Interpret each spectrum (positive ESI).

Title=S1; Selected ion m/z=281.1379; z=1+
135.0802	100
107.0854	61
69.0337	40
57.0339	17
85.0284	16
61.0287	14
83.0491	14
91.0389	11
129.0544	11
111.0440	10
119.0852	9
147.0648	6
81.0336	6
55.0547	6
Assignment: Composition C15H21O5+; not identified further. Retention 334 s.
Chance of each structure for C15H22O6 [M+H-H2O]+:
Cc1ccc(C2OC(CO)C(O)C(C(O)CO)O2)cc1C, p=27%
Cc1ccc(C2OCC(O)C(C(O)C(O)CO)O2)cc1C, p=9%
Cc1ccc(C2OCC(O)C(C(O)C(O)CO)O2)c(C)c1, p=7%
other, p=57%
Peaks:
147.0648: C6H11O4+
135.0802: C9H11O+
129.0544: C6H9O3+
119.0852: C9H11+
111.0440: C6H7O2+
107.0854: C8H11+
91.0389: C3H7O3+
85.0284: C4H5O2+
83.0491: C5H7O+
81.0336: C5H5O+
69.0337: C4H5O+
61.0287: C2H5O2+
57.0339: C3H5O+
55.0547: C4H7+

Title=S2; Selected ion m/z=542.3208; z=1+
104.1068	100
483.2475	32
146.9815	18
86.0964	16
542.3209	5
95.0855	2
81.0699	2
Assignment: Ion C26H50NNaO7P+, likely [M+Na]+ of C26H50NO7P; structure open. Retention 366 s.
Peaks:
542.3209: C26H50NNaO7P+ precursor
483.2475: C23H41NaO7P+ (loss of C3H9N)
146.9815: C2H5NaO4P+
104.1068: C5H14NO+
86.0964: C5H12N+

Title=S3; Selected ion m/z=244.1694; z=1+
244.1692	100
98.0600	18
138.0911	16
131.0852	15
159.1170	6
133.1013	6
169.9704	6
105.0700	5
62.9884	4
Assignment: Ion formula probably C16H22NO+. Retention 316 s.
Peaks:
244.1692: C16H22NO+ precursor
159.1170: C12H15+ (loss of C4H7NO)
138.0911: C8H12NO+
133.1013: C10H13+
131.0852: C10H11+
105.0700: C8H9+
98.0600: C5H8NO+

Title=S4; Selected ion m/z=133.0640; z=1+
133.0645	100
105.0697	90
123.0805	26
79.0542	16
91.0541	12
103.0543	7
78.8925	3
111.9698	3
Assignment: Composition C9H9O+; not identified further. Retention 336 s.
Peaks:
133.0645: C9H9O+ precursor
105.0697: C8H9+ (loss of CO)
103.0543: C8H7+ (loss of CH2O)
91.0541: C7H7+ (loss of C2H2O)
79.0542: C6H7+ (loss of C3H2O)

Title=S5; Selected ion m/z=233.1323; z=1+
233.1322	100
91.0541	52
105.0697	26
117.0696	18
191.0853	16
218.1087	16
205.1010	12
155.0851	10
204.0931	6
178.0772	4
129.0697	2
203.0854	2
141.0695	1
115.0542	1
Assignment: Composition C18H17+; not identified further. Retention 264 s.
Peaks:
233.1322: C18H17+ precursor
218.1087: C17H14+•
205.1010: C16H13+ (loss of C2H4)
204.0931: C16H12+•
203.0854: C16H11+ (loss of C2H6)
191.0853: C15H11+ (loss of C3H6)
155.0851: C12H11+ (loss of C6H6)
129.0697: C10H9+
117.0696: C9H9+
105.0697: C8H9+
91.0541: C7H7+

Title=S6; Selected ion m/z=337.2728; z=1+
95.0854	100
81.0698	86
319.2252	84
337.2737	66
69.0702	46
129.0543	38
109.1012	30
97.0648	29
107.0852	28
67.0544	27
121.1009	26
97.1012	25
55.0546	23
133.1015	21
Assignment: Composition C21H37O3+; not identified further. Retention 353 s.
Peaks:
337.2737: C21H37O3+ precursor
133.1015: C10H13+
129.0543: C6H9O3+
121.1009: C9H13+
109.1012: C8H13+
107.0852: C8H11+
97.1012: C7H13+
97.0648: C6H9O+
95.0854: C7H11+
81.0698: C6H9+
69.0702: C5H9+
67.0544: C5H7+
55.0546: C4H7+

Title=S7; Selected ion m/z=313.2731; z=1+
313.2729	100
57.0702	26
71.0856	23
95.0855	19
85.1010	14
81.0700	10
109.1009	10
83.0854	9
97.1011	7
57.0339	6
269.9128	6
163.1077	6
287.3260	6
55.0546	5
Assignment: Composition C19H37O3+; not identified further. Possibly formed in the source. Retention 362 s.
Peaks:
313.2729: C19H37O3+ precursor
109.1009: C8H13+
97.1011: C7H13+
95.0855: C7H11+
85.1010: C6H13+
83.0854: C6H11+
81.0700: C6H9+
71.0856: C5H11+
57.0702: C4H9+
57.0339: C3H5O+
55.0546: C4H7+

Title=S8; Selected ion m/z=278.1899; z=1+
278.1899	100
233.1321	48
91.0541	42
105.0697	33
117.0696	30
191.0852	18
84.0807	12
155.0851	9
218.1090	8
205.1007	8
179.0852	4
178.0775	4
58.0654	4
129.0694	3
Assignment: C20H23N, seen as [M+H]+. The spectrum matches Amitriptyline, CN(C)CCC=C1c2ccccc2CCc2ccccc21 (MSI level 2). Retention 266 s.
Peaks:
278.1899: C20H24N+ precursor
233.1321: C18H17+ (loss of C2H7N)
218.1090: C17H14+•
205.1007: C16H13+ from *C=C1c2ccccc2CCc2ccccc21
191.0852: C15H11+ (loss of C5H13N)
179.0852: C14H11+ (loss of C6H13N)
155.0851: C12H11+
129.0694: C10H9+
117.0696: C9H9+
105.0697: C8H9+
91.0541: C7H7+ benzyl/tropylium
84.0807: C5H10N+
58.0654: C3H8N+ dimethyliminium

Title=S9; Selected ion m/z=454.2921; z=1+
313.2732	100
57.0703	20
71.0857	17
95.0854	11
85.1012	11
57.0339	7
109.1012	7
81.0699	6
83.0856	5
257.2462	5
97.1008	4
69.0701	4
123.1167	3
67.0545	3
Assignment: [M+H]+ of LPE 16:0, C21H44NO7P (rule-based lipid annotation). Retention 365 s.
Peaks:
313.2732: C19H37O3+
257.2462: C16H33O2+
109.1012: C8H13+
95.0854: C7H11+
85.1012: C6H13+
83.0856: C6H11+
81.0699: C6H9+
71.0857: C5H11+
57.0703: C4H9+
57.0339: C3H5O+

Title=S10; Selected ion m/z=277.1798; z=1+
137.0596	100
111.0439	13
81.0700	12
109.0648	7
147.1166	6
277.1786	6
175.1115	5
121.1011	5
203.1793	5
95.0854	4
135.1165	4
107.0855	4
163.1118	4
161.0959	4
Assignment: Composition C17H25O3+; not identified further. Retention 302 s.
Peaks:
277.1786: C17H25O3+ precursor
203.1793: C15H23+ (loss of C2H2O3)
175.1115: C12H15O+
147.1166: C11H15+
137.0596: C8H9O2+
135.1165: C10H15+
121.1011: C9H13+
111.0439: C6H7O2+
109.0648: C7H9O+
107.0855: C8H11+
95.0854: C7H11+
81.0700: C6H9+

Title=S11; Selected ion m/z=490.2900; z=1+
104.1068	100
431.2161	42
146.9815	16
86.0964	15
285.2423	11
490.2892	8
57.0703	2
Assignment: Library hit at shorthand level: LPC 14:0 | C22H46NO7P | [M+Na]+. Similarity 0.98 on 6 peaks. Retention 338 s.
Peaks:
490.2892: C22H46NNaO7P+ precursor
431.2161: C19H37NaO7P+ (loss of C3H9N)
285.2423: C17H33O3+
146.9815: C2H5NaO4P+
104.1068: C5H14NO+
86.0964: C5H12N+

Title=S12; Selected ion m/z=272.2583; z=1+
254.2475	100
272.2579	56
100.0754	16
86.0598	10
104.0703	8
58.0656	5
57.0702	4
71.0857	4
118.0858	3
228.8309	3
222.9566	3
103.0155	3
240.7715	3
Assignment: Ion C16H34NO2+, likely [M+H]+ of C16H33NO2; structure open. Retention 312 s.
Chance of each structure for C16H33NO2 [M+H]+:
CCCCCCCCCCCCN1CCOC(O)C1 (in silico), p=11%
other, p=89%
Peaks:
272.2579: C16H34NO2+ precursor
254.2475: C16H32NO+ (loss of H2O)
104.0703: C4H10NO2+
100.0754: C5H10NO+
86.0598: C4H8NO+
58.0656: C3H8N+
57.0702: C4H9+

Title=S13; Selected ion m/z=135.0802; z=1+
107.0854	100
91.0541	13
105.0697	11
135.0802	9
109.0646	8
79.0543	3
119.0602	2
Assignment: Composition C9H11O+; not identified further. Retention 333 s.
Peaks:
135.0802: C9H11O+ precursor
109.0646: C7H9O+ (loss of C2H2)
107.0854: C8H11+ (loss of CO)
105.0697: C8H9+ (loss of CH2O)
91.0541: C7H7+ (loss of C2H4O)

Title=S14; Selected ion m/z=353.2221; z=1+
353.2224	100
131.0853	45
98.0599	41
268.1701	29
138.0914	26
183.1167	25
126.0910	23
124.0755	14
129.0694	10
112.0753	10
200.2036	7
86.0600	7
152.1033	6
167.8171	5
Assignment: Composition C22H29N2O2+; not identified further. Retention 269 s.
Peaks:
353.2224: C22H29N2O2+ precursor
268.1701: C18H22NO+ (loss of C4H7NO)
183.1167: C14H15+
138.0914: C8H12NO+
131.0853: C10H11+
129.0694: C10H9+
126.0910: C7H12NO+
124.0755: C7H10NO+
112.0753: C6H10NO+
98.0599: C5H8NO+
86.0600: C4H8NO+

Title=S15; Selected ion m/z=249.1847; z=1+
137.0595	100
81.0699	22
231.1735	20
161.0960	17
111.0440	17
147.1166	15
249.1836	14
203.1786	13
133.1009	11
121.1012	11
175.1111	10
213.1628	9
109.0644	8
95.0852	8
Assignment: Composition C16H25O2+; not identified further. Retention 303 s.
Peaks:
249.1836: C16H25O2+ precursor
231.1735: C16H23O+ (loss of H2O)
213.1628: C16H21+ (loss of 2 H2O)
203.1786: C15H23+ (loss of CH2O2)
175.1111: C12H15O+ (loss of C4H10O)
161.0960: C11H13O+ (loss of C5H12O)
147.1166: C11H15+
137.0595: C8H9O2+
133.1009: C10H13+
121.1012: C9H13+
111.0440: C6H7O2+
109.0644: C7H9O+
95.0852: C7H11+
81.0699: C6H9+

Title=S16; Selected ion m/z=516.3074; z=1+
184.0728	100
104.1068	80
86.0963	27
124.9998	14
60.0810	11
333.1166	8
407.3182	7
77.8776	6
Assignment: [M+H]+ of LPC 18:4, C26H46NO7P (rule-based lipid annotation). Retention 331 s.
Peaks:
184.0728: C5H15NO4P+
124.9998: C2H6O4P+
104.1068: C5H14NO+
86.0963: C5H12N+
60.0810: C3H10N+

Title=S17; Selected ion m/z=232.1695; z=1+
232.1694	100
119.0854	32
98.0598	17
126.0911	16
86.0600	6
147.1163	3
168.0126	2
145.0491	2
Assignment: Ion C15H22NO+, likely [M+H]+ of C15H21NO; structure open. Likely class: Benzene and substituted derivatives. Retention 311 s.
Peaks:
232.1694: C15H22NO+ precursor
147.1163: C11H15+ (loss of C4H7NO)
126.0911: C7H12NO+
119.0854: C9H11+
98.0598: C5H8NO+
86.0600: C4H8NO+

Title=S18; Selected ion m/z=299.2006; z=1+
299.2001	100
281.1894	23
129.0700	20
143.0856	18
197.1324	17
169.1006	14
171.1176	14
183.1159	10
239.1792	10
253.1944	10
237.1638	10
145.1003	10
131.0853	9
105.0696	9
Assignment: Composition C20H27O2+; not identified further. Retention 283 s.
Peaks:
299.2001: C20H27O2+ precursor
281.1894: C20H25O+ (loss of H2O)
253.1944: C19H25+ (loss of CH2O2)
239.1792: C18H23+ (loss of C2H4O2)
237.1638: C18H21+ (loss of C2H6O2)
197.1324: C15H17+
183.1159: C14H15+
171.1176: C13H15+
169.1006: C13H13+
145.1003: C11H13+
143.0856: C11H11+
131.0853: C10H11+
129.0700: C10H9+
105.0696: C8H9+

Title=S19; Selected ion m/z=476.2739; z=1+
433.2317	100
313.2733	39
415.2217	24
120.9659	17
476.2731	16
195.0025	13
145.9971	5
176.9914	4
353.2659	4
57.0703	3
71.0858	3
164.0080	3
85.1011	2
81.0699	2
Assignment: C21H44NO7P, seen as [M+Na]+: LPE 16:0. The spectrum gives chain length, not branching or attachment site. Retention 373 s.
Peaks:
476.2731: C21H44NNaO7P+ precursor
433.2317: C19H39NaO7P+ (loss of C2H5N)
415.2217: C19H37NaO6P+ (loss of C2H7NO)
353.2659: C19H38NaO4+
313.2733: C19H37O3+
195.0025: C3H9NaO6P+
176.9914: C3H7NaO5P+
164.0080: C2H8NNaO4P+
145.9971: C2H6NNaO3P+
85.1011: C6H13+
81.0699: C6H9+
71.0858: C5H11+
57.0703: C4H9+

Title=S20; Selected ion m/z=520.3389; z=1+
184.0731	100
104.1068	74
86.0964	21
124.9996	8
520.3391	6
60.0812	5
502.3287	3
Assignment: Fragments are those of a lysophosphatidylcholine. Mass fits LPC 18:2, C26H50NO7P, as [M+H]+. Retention 365 s.
Peaks:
520.3391: C26H51NO7P+ precursor
184.0731: C5H15NO4P+
124.9996: C2H6O4P+
104.1068: C5H14NO+
86.0964: C5H12N+
60.0812: C3H10N+

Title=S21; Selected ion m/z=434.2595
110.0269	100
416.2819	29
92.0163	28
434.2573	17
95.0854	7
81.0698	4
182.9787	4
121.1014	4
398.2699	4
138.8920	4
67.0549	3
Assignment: Unassigned. Retention 331 s.

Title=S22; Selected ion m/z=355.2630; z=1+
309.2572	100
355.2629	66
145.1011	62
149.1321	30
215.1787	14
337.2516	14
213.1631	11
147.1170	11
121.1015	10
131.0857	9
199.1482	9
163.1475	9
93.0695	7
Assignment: Composition C24H35O2+; not identified further. Retention 326 s.
Peaks:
355.2629: C24H35O2+ precursor
337.2516: C24H33O+ (loss of H2O)
309.2572: C23H33+ (loss of CH2O2)
215.1787: C16H23+
213.1631: C16H21+
199.1482: C15H19+
163.1475: C12H19+
149.1321: C11H17+
147.1170: C11H15+
145.1011: C11H13+
131.0857: C10H11+
121.1015: C9H13+
93.0695: C7H9+

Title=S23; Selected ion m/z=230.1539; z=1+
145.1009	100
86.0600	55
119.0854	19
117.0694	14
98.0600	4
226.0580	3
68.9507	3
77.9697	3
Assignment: Composition C15H20NO+; not identified further. Retention 300 s.
Peaks:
145.1009: C11H13+ (loss of C4H7NO)
119.0854: C9H11+
117.0694: C9H9+
86.0600: C4H8NO+

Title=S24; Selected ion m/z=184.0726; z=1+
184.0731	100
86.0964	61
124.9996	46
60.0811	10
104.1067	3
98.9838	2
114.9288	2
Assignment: Composition C5H15NO4P+; not identified further. Retention 370 s.
Peaks:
184.0731: C5H15NO4P+ precursor
124.9996: C2H6O4P+ (loss of C3H9N)
104.1067: C5H14NO+ (loss of HPO3)
86.0964: C5H12N+ (loss of H3PO4)
60.0811: C3H10N+

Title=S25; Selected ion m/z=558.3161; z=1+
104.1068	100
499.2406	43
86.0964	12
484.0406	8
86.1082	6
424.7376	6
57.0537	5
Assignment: Ion C26H50NNaO8P+, likely [M+Na]+ of C26H50NO8P; structure open. Retention 318 s.
Peaks:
104.1068: C5H14NO+
86.0964: C5H12N+

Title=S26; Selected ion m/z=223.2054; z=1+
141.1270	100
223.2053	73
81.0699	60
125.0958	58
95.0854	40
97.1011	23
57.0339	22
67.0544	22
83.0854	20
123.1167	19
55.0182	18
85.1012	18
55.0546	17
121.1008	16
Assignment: Ion C15H27O+, likely [M+H]+ of C15H26O; structure open. Retention 371 s.
Peaks:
223.2053: C15H27O+ precursor
141.1270: C9H17O+ (loss of C6H10)
125.0958: C8H13O+ (loss of C7H14)
123.1167: C9H15+
121.1008: C9H13+
97.1011: C7H13+
95.0854: C7H11+
85.1012: C6H13+
83.0854: C6H11+
81.0699: C6H9+
67.0544: C5H7+
57.0339: C3H5O+
55.0546: C4H7+
55.0182: C3H3O+

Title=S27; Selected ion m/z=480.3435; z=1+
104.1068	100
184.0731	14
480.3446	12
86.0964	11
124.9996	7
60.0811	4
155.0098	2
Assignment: Composition C24H51NO6P+; not identified further. Retention 360 s.
Peaks:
480.3446: C24H51NO6P+ precursor
184.0731: C5H15NO4P+
124.9996: C2H6O4P+
104.1068: C5H14NO+
86.0964: C5H12N+
60.0811: C3H10N+

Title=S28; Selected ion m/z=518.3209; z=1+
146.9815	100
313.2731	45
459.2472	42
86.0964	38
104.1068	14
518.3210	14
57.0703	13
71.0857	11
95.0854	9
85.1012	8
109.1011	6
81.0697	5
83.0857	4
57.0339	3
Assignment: [M+Na]+ of C24H50NO7P. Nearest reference: LPC 16:0; the fit is partial. Retention 369 s.
Peaks:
518.3210: C24H50NNaO7P+ precursor
459.2472: C21H41NaO7P+ (loss of C3H9N)
313.2731: C19H37O3+
146.9815: C2H5NaO4P+
109.1011: C8H13+
104.1068: C5H14NO+
95.0854: C7H11+
86.0964: C5H12N+
85.1012: C6H13+
83.0857: C6H11+
81.0697: C6H9+
71.0857: C5H11+
57.0703: C4H9+
57.0339: C3H5O+

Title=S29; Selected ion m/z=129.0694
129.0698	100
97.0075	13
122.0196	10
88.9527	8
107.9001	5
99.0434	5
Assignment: Not annotated. Retention 264 s.

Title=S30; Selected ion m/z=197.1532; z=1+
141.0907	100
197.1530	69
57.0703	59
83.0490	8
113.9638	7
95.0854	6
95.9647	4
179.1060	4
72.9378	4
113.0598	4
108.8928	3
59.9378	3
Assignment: Ion C12H21O2+, likely [M+H]+ of C12H20O2; structure open. Retention 346 s.
Chance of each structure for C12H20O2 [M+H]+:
2-tert-butyl-5,5-dimethylcyclohexane-1,3-dione, CC1(C)CC(=O)C(C(C)(C)C)C(=O)C1, p=44%
5,5-dimethyl-3-(2-methylpropoxy)cyclohex-2-en-1-one, CC(C)COC1=CC(=O)CC(C)(C)C1, p=6%
other, p=50%
Peaks:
197.1530: C12H21O2+ precursor
141.0907: C8H13O2+ (loss of C4H8)
95.0854: C7H11+
83.0490: C5H7O+
57.0703: C4H9+

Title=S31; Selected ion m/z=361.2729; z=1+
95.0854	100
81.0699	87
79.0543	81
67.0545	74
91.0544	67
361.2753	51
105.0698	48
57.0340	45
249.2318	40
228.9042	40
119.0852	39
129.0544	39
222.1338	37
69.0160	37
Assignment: Composition C23H37O3+; not identified further. Retention 346 s.
Peaks:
361.2753: C23H37O3+ precursor
129.0544: C6H9O3+
119.0852: C9H11+
105.0698: C8H9+
95.0854: C7H11+
91.0544: C7H7+
81.0699: C6H9+
79.0543: C6H7+
67.0545: C5H7+
57.0340: C3H5O+

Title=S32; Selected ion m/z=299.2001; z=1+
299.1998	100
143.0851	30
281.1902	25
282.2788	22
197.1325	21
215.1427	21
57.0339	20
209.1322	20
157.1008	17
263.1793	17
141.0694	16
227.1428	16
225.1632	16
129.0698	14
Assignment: Composition C20H27O2+; not identified further. Retention 374 s.
Peaks:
299.1998: C20H27O2+ precursor
281.1902: C20H25O+ (loss of H2O)
263.1793: C20H23+ (loss of 2 H2O)
227.1428: C16H19O+ (loss of C4H8O)
225.1632: C17H21+ (loss of C3H6O2)
215.1427: C15H19O+ (loss of C5H8O)
209.1322: C16H17+ (loss of C4H10O2)
197.1325: C15H17+
157.1008: C12H13+
143.0851: C11H11+
141.0694: C11H9+
129.0698: C10H9+
57.0339: C3H5O+

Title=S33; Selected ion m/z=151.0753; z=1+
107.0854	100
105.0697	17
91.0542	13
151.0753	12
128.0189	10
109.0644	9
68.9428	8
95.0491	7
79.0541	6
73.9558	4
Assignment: Ion C9H11O2+, likely [M+H]+ of C9H10O2; structure open. Retention 272 s.
Chance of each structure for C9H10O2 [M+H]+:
3,4-Dimethylbenzoic acid, Cc1ccc(C(=O)O)cc1C, p=23%
Hydrocinnamic acid, O=C(O)CCc1ccccc1, p=9%
3,5-dimethylbenzoic acid, Cc1cc(C)cc(C(=O)O)c1, p=8%
2,3-dimethylbenzoic acid, Cc1cccc(C(=O)O)c1C, p=7%
2,4-dimethylbenzoic acid, Cc1ccc(C(=O)O)c(C)c1, p=5%
other, p=48%
Peaks:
151.0753: C9H11O2+ precursor
109.0644: C7H9O+ (loss of C2H2O)
107.0854: C8H11+ (loss of CO2)
105.0697: C8H9+ (loss of CH2O2)
95.0491: C6H7O+ (loss of C3H4O)
91.0542: C7H7+ (loss of C2H4O2)
79.0541: C6H7+ (loss of C3H4O2)

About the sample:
Source given for the study: environmental samples
Mass spectrometer: Q Exactive
Method: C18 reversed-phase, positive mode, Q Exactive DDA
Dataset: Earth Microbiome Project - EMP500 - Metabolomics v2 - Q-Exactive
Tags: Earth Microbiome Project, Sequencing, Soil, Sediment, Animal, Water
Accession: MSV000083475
